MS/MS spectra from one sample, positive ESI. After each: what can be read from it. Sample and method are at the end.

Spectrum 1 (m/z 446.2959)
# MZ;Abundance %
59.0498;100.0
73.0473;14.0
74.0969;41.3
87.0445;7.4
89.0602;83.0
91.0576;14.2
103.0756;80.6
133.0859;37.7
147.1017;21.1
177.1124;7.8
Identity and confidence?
Ion formula C19H44NO10+; adduct and structure open. Estimated probability 0.96. RT = 2.6 min.
Annotated peaks: 177.1124 C8H17O4+; 147.1017 C7H15O3+; 103.0756 C5H11O2+; 89.0602 C4H9O2+; 87.0445 C4H7O2+; 59.0498 C3H7O+

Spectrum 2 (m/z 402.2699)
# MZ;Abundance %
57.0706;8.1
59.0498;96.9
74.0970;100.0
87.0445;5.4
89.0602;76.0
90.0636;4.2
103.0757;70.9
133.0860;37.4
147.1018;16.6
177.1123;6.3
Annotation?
Ion formula C17H40NO9+; adduct and structure open. Likely class: Organooxygen compounds. Estimated probability 0.97. RT = 2.4 min.
Annotated peaks: 177.1123 C8H17O4+; 147.1018 C7H15O3+; 103.0757 C5H11O2+; 89.0602 C4H9O2+; 87.0445 C4H7O2+; 59.0498 C3H7O+; 57.0706 C4H9+

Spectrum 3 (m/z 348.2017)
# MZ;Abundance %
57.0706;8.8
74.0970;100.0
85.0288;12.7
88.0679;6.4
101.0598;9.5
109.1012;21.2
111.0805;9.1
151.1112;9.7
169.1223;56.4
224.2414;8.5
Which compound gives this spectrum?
Ion formula C16H30NO7+; adduct and structure open. Estimated probability 0.98. RT = 2.3 min.
Annotated peaks: 169.1223 C10H17O2+; 151.1112 C10H15O+; 111.0805 C7H11O+; 109.1012 C8H13+; 101.0598 C5H9O2+; 85.0288 C4H5O2+; 57.0706 C4H9+

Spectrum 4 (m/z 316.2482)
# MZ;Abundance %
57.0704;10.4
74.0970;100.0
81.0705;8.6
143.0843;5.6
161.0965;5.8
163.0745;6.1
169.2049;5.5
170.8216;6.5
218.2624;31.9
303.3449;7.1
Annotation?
Ion formula C17H34NO4+; adduct and structure open. Estimated probability 0.93. RT = 2.6 min.
Annotated peaks: 161.0965 C11H13O+; 81.0705 C6H9+; 74.0970 C4H12N+; 57.0704 C4H9+

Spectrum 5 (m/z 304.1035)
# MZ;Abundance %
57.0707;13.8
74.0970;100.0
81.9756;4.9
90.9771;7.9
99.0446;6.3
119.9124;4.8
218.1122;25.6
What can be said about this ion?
No annotation. RT = 2.7 min

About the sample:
Source given for the study: environmental samples
Instrument: Q Exactive HF
Preparation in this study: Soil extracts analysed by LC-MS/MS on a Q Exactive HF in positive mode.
Material: forest soil
Setting: forest
Method: positive mode LC-MS/MS, Q Exactive HF
Title: Tuebingen Forest Soil Meta-Metabolome
Repository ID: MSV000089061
